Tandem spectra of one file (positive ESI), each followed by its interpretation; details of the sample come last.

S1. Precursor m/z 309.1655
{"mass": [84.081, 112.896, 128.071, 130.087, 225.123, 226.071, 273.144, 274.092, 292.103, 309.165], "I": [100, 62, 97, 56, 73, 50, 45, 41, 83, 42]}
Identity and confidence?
C12H25N2O7+; most likely C12H24N2O7 as [M+H]+. No structure assigned. tR 14 s.
Peak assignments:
- 84.081 C5H10N+
- 128.071 C6H10NO2+
- 130.087 C6H12NO2+
- 225.123 C11H17N2O3+
- 273.144 C12H21N2O5+
- 309.165 C12H25N2O7+ (precursor)
Structure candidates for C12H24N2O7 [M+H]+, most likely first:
- 36% fructosyl-lysine, NC(CCCCNCC(=O)C(O)C(O)C(O)CO)C(=O)O
- 8% NC(CCCCNCC1(O)OCC(O)C(O)C1O)C(=O)O
- 5% NCCCCC(NCC(=O)C(O)C(O)C(O)CO)C(=O)O
- 5% e-Fructoselysine, NC(CCCCNCC1(O)OC(CO)C(O)C1O)C(=O)O
- 4% NCCCCC(NCC1(O)OC(CO)C(O)C1O)C(=O)O
- 42% something else

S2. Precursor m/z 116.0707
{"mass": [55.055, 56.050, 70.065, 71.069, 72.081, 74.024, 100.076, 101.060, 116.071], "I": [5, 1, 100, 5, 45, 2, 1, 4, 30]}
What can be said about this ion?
Composition C5H10NO2+; not identified further. May be an in-source fragment. tR 16 s.
Peak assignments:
- 55.055 C4H7+
- 70.065 C4H8N+
- 72.081 C4H10N+
- 116.071 C5H10NO2+ (precursor)

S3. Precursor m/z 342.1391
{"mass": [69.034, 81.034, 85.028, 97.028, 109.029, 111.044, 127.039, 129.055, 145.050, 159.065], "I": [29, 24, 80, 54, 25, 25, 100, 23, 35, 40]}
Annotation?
C12H24NO10+; most likely C12H20O10 as [M+NH4]+. No structure assigned. tR 18 s.
Peak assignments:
- 69.034 C4H5O+
- 81.034 C5H5O+
- 85.028 C4H5O2+
- 97.028 C5H5O2+
- 109.029 C6H5O2+
- 111.044 C6H7O2+
- 127.039 C6H7O3+
- 129.055 C6H9O3+
- 145.050 C6H9O4+
- 159.065 C7H11O4+

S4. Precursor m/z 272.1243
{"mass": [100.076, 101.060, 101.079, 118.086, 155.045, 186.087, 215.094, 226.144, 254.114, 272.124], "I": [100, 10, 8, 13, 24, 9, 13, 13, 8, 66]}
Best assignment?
C11H18N3O5+; most likely C11H17N3O5 as [M+H]+. No structure assigned. tR 25 s.
Peak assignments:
- 100.076 C5H10NO+
- 101.060 C5H9O2+
- 118.086 C5H12NO2+
- 155.045 C6H7N2O3+
- 186.087 C7H12N3O3+
- 254.114 C11H16N3O4+
- 272.124 C11H18N3O5+ (precursor)

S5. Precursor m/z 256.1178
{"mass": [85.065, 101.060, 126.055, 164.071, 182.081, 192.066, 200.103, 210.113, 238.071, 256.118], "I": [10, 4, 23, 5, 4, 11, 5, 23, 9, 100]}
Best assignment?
C12H18NO5+; most likely C12H17NO5 as [M+H]+. No structure assigned. tR 32 s.
Peak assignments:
- 85.065 C5H9O+
- 101.060 C5H9O2+
- 126.055 C6H8NO2+
- 164.071 C9H10NO2+
- 182.081 C9H12NO3+
- 192.066 C10H10NO3+
- 210.113 C11H16NO3+
- 256.118 C12H18NO5+ (precursor)

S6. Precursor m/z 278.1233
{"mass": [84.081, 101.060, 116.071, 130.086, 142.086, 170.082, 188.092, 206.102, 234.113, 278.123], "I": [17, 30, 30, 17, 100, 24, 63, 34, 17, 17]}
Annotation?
C11H20NO7+; most likely C11H19NO7 as [M+H]+. No structure assigned. tR 36 s.
Peak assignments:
- 84.081 C5H10N+
- 101.060 C5H9O2+
- 116.071 C5H10NO2+
- 130.086 C6H12NO2+
- 142.086 C7H12NO2+
- 170.082 C8H12NO3+
- 188.092 C8H14NO4+
- 206.102 C8H16NO5+
- 278.123 C11H20NO7+ (precursor)

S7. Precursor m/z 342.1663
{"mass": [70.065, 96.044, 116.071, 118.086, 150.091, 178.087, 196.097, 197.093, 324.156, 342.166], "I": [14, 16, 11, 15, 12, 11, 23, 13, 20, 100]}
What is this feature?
C15H24N3O6+ fits the precursor and fragments; [M+H]+ of C15H23N3O6. Structure not assigned. tR 40 s.
Peak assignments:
- 70.065 C4H8N+
- 96.044 C5H6NO+
- 116.071 C5H10NO2+
- 118.086 C5H12NO2+
- 150.091 C9H12NO+
- 178.087 C10H12NO2+
- 196.097 C10H14NO3+
- 197.093 C9H13N2O3+
- 324.156 C15H22N3O5+
- 342.166 C15H24N3O6+ (precursor)

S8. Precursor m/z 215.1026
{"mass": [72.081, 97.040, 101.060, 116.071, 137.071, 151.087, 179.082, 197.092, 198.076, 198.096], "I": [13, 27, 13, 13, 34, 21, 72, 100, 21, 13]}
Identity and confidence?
C9H15N2O4+; most likely C9H14N2O4 as [M+H]+. No structure assigned. tR 40 s.
Peak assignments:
- 72.081 C4H10N+
- 97.040 C4H5N2O+
- 101.060 C5H9O2+
- 116.071 C5H10NO2+
- 137.071 C7H9N2O+
- 151.087 C8H11N2O+
- 179.082 C9H11N2O2+
- 197.092 C9H13N2O3+
- 198.076 C9H12NO4+
Structure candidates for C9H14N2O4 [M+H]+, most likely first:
- 9% O=C(O)CCCC1OCC2NC(=O)NC21 (in silico)
- 4% O=C1NC(O)C=CN1C1CCC(CO)O1
- 3% O=C(O)CCC1(C2CC2)NC(O)NC1=O
- 84% something else

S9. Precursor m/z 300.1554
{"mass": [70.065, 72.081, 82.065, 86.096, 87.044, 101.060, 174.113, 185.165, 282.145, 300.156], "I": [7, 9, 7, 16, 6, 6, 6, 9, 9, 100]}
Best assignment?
Composition C13H22N3O5+; not identified further. tR 41 s.
Peak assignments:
- 70.065 C4H8N+
- 72.081 C4H10N+
- 82.065 C5H8N+
- 86.096 C5H12N+
- 87.044 C4H7O2+
- 101.060 C5H9O2+
- 174.113 C8H16NO3+
- 185.165 C10H21N2O+
- 282.145 C13H20N3O4+
- 300.156 C13H22N3O5+ (precursor)

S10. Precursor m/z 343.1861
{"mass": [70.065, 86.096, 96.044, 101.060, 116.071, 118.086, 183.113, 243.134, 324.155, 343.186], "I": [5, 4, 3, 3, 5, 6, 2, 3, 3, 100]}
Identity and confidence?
Tentative composition C16H27N2O6+. tR 42 s.
Peak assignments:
- 70.065 C4H8N+
- 86.096 C5H12N+
- 96.044 C5H6NO+
- 101.060 C5H9O2+
- 116.071 C5H10NO2+
- 118.086 C5H12NO2+
- 183.113 C9H15N2O2+
- 243.134 C11H19N2O4+
- 343.186 C16H27N2O6+ (precursor)

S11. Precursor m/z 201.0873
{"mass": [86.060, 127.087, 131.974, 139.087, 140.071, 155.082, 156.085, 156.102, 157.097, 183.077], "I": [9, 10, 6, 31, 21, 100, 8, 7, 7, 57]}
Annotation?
C8H13N2O4+; most likely C8H12N2O4 as [M+H]+. No structure assigned. tR 46 s.
Peak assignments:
- 86.060 C4H8NO+
- 127.087 C6H11N2O+
- 139.087 C7H11N2O+
- 140.071 C7H10NO2+
- 155.082 C7H11N2O2+
- 157.097 C7H13N2O2+
- 183.077 C8H11N2O3+

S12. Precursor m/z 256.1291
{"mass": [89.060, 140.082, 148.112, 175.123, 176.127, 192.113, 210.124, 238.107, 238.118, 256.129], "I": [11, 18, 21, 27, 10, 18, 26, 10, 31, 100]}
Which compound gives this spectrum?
C11H18N3O4+; most likely C11H17N3O4 as [M+H]+. No structure assigned. tR 47 s.
Peak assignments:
- 89.060 C4H9O2+
- 140.082 C6H10N3O+
- 148.112 C10H14N+
- 192.113 C10H14N3O+
- 210.124 C10H16N3O2+
- 238.118 C11H16N3O3+
- 256.129 C11H18N3O4+ (precursor)

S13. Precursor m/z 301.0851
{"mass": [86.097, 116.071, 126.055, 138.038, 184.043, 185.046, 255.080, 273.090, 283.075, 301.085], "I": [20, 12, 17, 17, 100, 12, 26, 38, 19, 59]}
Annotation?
Composition C12H17N2O5S+; not identified further. tR 60 s.
Peak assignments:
- 86.097 C5H12N+
- 116.071 C5H10NO2+
- 126.055 C6H8NO2+
- 138.038 C7H8NS+
- 184.043 C8H10NO2S+
- 255.080 C11H15N2O3S+
- 273.090 C11H17N2O4S+
- 283.075 C12H15N2O4S+
- 301.085 C12H17N2O5S+ (precursor)

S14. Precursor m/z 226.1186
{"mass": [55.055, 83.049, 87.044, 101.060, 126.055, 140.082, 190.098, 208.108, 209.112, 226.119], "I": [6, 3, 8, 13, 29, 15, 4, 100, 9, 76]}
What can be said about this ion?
C10H16N3O3+; most likely C10H15N3O3 as [M+H]+. No structure assigned. tR 66 s.
Peak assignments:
- 55.055 C4H7+
- 87.044 C4H7O2+
- 101.060 C5H9O2+
- 126.055 C6H8NO2+
- 140.082 C6H10N3O+
- 190.098 C10H12N3O+
- 208.108 C10H14N3O2+
- 226.119 C10H16N3O3+ (precursor)
Structure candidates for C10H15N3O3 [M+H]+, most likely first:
- 7% O=C(O)CCCn1nc2n(c1=O)CCCC2
- 7% 4-[(4-methoxy-6-methylpyrimidin-2-yl)amino]butanoic acid, COc1cc(C)nc(NCCCC(=O)O)n1
- 86% something else

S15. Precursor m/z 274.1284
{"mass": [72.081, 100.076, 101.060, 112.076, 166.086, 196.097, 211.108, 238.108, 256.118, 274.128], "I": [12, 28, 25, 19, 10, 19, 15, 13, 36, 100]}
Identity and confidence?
Composition C12H20NO6+; not identified further. tR 66 s.
Peak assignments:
- 72.081 C4H10N+
- 100.076 C5H10NO+
- 101.060 C5H9O2+
- 112.076 C6H10NO+
- 166.086 C9H12NO2+
- 196.097 C10H14NO3+
- 238.108 C12H16NO4+
- 256.118 C12H18NO5+
- 274.128 C12H20NO6+ (precursor)

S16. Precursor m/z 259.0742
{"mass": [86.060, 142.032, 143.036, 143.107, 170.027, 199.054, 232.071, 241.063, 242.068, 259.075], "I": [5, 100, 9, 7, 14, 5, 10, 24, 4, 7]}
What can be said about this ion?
C10H15N2O4S+; most likely C10H14N2O4S as [M+H]+. No structure assigned. tR 84 s.
Peak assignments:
- 86.060 C4H8NO+
- 142.032 C6H8NOS+
- 143.107 C8H15O2+
- 170.027 C7H8NO2S+
- 199.054 C8H11N2O2S+
- 259.075 C10H15N2O4S+ (precursor)

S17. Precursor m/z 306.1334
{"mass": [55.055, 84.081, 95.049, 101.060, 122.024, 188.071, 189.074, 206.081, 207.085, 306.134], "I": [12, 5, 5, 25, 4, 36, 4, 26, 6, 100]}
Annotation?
Tentative composition C16H20NO5+. tR 86 s.
Peak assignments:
- 55.055 C4H7+
- 84.081 C5H10N+
- 95.049 C6H7O+
- 101.060 C5H9O2+
- 122.024 C6H4NO2+
- 188.071 C11H10NO2+
- 206.081 C11H12NO3+
- 306.134 C16H20NO5+ (precursor)

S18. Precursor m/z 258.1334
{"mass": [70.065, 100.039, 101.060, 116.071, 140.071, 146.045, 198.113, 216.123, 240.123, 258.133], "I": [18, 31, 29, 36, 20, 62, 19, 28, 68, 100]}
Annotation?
Composition C12H20NO5+; not identified further. tR 120 s.
Peak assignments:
- 70.065 C4H8N+
- 100.039 C4H6NO2+
- 101.060 C5H9O2+
- 116.071 C5H10NO2+
- 140.071 C7H10NO2+
- 146.045 C5H8NO4+
- 198.113 C10H16NO3+
- 216.123 C10H18NO4+
- 240.123 C12H18NO4+
- 258.133 C12H20NO5+ (precursor)

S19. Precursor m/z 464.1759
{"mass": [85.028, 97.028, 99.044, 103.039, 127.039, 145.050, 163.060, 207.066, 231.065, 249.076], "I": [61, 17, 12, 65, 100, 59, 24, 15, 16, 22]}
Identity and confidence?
Composition C19H30NO12+; not identified further. tR 129 s.
Peak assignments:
- 85.028 C4H5O2+
- 97.028 C5H5O2+
- 99.044 C5H7O2+
- 103.039 C4H7O3+
- 127.039 C6H7O3+
- 145.050 C6H9O4+
- 163.060 C6H11O5+
- 207.066 C11H11O4+
- 231.065 C13H11O4+
- 249.076 C13H13O5+

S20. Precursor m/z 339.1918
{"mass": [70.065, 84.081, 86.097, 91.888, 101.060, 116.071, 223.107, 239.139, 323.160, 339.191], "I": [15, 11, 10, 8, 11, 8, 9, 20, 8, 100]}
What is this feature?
Tentative composition C17H27N2O5+. tR 130 s.
Peak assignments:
- 70.065 C4H8N+
- 84.081 C5H10N+
- 86.097 C5H12N+
- 101.060 C5H9O2+
- 116.071 C5H10NO2+
- 223.107 C11H15N2O3+
- 239.139 C12H19N2O3+
- 323.160 C16H23N2O5+
- 339.191 C17H27N2O5+ (precursor)

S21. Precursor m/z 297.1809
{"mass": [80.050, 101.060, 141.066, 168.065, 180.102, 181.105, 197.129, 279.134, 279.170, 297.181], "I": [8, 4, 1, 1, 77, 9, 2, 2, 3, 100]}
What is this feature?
Composition C15H25N2O4+; not identified further. This ion alone may not settle the call. tR 138 s.
Peak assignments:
- 80.050 C5H6N+
- 101.060 C5H9O2+
- 180.102 C10H14NO2+
- 297.181 C15H25N2O4+ (precursor)

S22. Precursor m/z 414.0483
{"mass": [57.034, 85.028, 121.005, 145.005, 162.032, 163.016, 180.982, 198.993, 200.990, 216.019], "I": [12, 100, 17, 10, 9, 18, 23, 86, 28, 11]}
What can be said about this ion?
Composition C12H23Cl3NO8+; not identified further. tR 144 s.
Peak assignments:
- 57.034 C3H5O+
- 85.028 C4H5O2+
- 121.005 C4H6ClO2+
- 145.005 C6H6ClO2+
- 162.032 C6H9ClNO2+
- 163.016 C6H8ClO3+
- 180.982 C6H7Cl2O2+
- 198.993 C6H9Cl2O3+
- 216.019 C6H12Cl2NO3+

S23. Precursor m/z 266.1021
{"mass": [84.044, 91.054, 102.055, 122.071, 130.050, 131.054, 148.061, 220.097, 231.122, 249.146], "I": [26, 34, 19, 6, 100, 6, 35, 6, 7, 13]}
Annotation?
C13H15NO5, [M+H]+: N-Phenylacetylglutamic acid or an isomer (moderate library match). O=C(O)CCC(NC(=O)Cc1ccccc1)C(=O)O. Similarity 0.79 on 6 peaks. tR 151 s.
Peak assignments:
- 84.044 C4H6NO+
- 91.054 C7H7+
- 102.055 C4H8NO2+
- 130.050 C5H8NO3+
- 148.061 C5H10NO4+
- 220.097 C12H14NO3+

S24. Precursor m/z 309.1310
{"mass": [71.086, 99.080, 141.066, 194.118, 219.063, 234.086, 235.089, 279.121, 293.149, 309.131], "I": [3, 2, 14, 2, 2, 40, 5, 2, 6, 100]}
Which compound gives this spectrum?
C14H22NaO6+; most likely C14H22O6 as [M+Na]+. No structure assigned. tR 156 s.
Peak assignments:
- 71.086 C5H11+
- 99.080 C6H11O+
- 219.063 C10H12NaO4+
- 234.086 C11H15NaO4+•
- 279.121 C13H20NaO5+
- 309.131 C14H22NaO6+ (precursor)
Structure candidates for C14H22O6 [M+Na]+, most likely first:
- 30% COc1cc(CCCO)cc(OC)c1OC(CO)CO
- 70% something else

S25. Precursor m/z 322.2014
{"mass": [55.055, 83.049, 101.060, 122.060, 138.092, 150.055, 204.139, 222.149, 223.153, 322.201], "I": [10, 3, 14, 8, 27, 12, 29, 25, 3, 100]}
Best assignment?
Composition C18H28NO4+; not identified further. tR 158 s.
Peak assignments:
- 55.055 C4H7+
- 83.049 C5H7O+
- 101.060 C5H9O2+
- 122.060 C7H8NO+
- 138.092 C8H12NO+
- 150.055 C8H8NO2+
- 204.139 C13H18NO+
- 222.149 C13H20NO2+
- 322.201 C18H28NO4+ (precursor)

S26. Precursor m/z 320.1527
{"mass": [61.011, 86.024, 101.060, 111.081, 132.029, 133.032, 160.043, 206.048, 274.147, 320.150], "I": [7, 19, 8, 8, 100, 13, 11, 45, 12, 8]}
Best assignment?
C14H26NO5S+; most likely C14H25NO5S as [M+H]+. No structure assigned. Likely class: Carboxylic acids and derivatives. tR 164 s.
Peak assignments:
- 61.011 C2H5S+
- 86.024 C3H4NO2+
- 101.060 C5H9O2+
- 111.081 C7H11O+
- 132.029 C4H6NO4+
- 160.043 C6H10NO2S+
- 206.048 C7H12NO4S+
- 274.147 C13H24NO3S+
- 320.150 C14H26NO5S+ (precursor)
Structure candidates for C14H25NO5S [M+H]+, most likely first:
- 17% CCCCCC(=O)CC(NC(CCSC)C(=O)O)C(=O)O (in silico)
- 83% something else

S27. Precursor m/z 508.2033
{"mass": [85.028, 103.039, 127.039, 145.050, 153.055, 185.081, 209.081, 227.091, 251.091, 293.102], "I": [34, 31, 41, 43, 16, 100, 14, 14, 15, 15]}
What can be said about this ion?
C21H34NO13+; most likely C21H30O13 as [M+NH4]+. No structure assigned. Likely class: Saccharolipids. tR 164 s.
Peak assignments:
- 85.028 C4H5O2+
- 103.039 C4H7O3+
- 127.039 C6H7O3+
- 145.050 C6H9O4+
- 153.055 C8H9O3+
- 185.081 C9H13O4+
- 209.081 C11H13O4+
- 227.091 C11H15O5+
- 251.091 C13H15O5+
Structure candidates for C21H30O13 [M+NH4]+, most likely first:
- 22% COc1cc(OC2OC(COC(=O)CC(C)(O)CC(=O)O)C(O)C(O)C2O)cc(OC)c1OC (in silico)
- 78% something else

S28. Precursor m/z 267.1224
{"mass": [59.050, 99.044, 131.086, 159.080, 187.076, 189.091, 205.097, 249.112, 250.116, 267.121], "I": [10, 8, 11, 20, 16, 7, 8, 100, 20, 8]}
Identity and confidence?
C14H19O5+; most likely C14H18O5 as [M+H]+. No structure assigned. tR 165 s.
Peak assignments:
- 59.050 C3H7O+
- 99.044 C5H7O2+
- 131.086 C10H11+
- 159.080 C11H11O+
- 187.076 C12H11O2+
- 189.091 C12H13O2+
- 249.112 C14H17O4+
- 267.121 C14H19O5+ (precursor)

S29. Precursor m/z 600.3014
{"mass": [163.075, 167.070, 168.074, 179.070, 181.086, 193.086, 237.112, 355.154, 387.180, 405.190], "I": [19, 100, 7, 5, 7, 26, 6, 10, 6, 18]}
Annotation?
C29H46NO12+; most likely C29H42O12 as [M+NH4]+. No structure assigned. tR 174 s.
Peak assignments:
- 163.075 C10H11O2+
- 167.070 C9H11O3+
- 179.070 C10H11O3+
- 181.086 C10H13O3+
- 193.086 C11H13O3+
- 237.112 C13H17O4+
- 405.190 C22H29O7+

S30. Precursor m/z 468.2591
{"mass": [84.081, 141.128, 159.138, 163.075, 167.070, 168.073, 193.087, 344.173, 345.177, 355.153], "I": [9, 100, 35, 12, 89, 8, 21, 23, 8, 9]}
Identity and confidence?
C24H38NO8+; most likely C24H34O8 as [M+NH4]+. No structure assigned. tR 180 s.
Peak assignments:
- 141.128 C9H17O+
- 159.138 C9H19O2+
- 163.075 C10H11O2+
- 167.070 C9H11O3+
- 193.087 C11H13O3+
- 355.153 C21H23O5+

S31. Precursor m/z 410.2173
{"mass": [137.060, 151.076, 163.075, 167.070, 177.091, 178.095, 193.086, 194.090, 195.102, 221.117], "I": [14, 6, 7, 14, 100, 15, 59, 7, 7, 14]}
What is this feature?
C21H32NO7+; most likely C21H28O7 as [M+NH4]+. No structure assigned. tR 186 s.
Peak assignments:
- 137.060 C8H9O2+
- 151.076 C9H11O2+
- 163.075 C10H11O2+
- 167.070 C9H11O3+
- 177.091 C11H13O2+
- 193.086 C11H13O3+
- 195.102 C11H15O3+
- 221.117 C13H17O3+

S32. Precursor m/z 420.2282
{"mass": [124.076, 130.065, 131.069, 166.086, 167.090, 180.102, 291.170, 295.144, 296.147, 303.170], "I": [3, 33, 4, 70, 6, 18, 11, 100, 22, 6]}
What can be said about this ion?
Tentative composition C25H30N3O3+. tR 251 s.
Peak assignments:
- 130.065 C9H8N+
- 166.086 C9H12NO2+
- 180.102 C10H14NO2+
- 291.170 C16H23N2O3+
- 295.144 C18H19N2O2+
- 303.170 C17H23N2O3+

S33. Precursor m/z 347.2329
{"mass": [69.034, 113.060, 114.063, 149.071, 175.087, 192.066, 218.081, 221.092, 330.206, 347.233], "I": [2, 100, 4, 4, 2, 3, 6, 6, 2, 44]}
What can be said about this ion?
Composition C20H31N2O3+; not identified further. tR 258 s.
Peak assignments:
- 113.060 C6H9O2+
- 149.071 C8H9N2O+
- 218.081 C12H12NO3+
- 221.092 C11H13N2O3+
- 347.233 C20H31N2O3+ (precursor)

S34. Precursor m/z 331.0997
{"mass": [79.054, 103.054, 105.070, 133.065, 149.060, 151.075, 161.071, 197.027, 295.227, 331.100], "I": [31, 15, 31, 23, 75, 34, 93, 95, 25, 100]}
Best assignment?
Composition C18H19O4S+; not identified further. tR 266 s.
Peak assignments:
- 79.054 C6H7+
- 103.054 C8H7+
- 105.070 C8H9+
- 133.065 C9H9O+
- 149.060 C9H9O2+
- 151.075 C9H11O2+
- 197.027 C9H9O3S+
- 331.100 C18H19O4S+ (precursor)

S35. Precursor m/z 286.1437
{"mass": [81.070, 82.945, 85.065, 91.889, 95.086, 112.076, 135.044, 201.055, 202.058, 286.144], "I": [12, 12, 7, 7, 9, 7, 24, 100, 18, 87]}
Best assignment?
Composition C17H20NO3+; not identified further. Likely class: Benzodioxoles. tR 277 s.
Peak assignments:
- 81.070 C6H9+
- 85.065 C5H9O+
- 95.086 C7H11+
- 112.076 C6H10NO+
- 135.044 C8H7O2+
- 201.055 C12H9O3+
- 286.144 C17H20NO3+ (precursor)

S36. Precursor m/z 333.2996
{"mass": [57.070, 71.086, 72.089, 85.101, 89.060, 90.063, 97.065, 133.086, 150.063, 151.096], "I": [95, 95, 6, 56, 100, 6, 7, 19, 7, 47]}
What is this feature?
Composition C19H41O4+; not identified further. tR 362 s.
Peak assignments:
- 57.070 C4H9+
- 71.086 C5H11+
- 85.101 C6H13+
- 97.065 C6H9O+
- 151.096 C6H15O4+
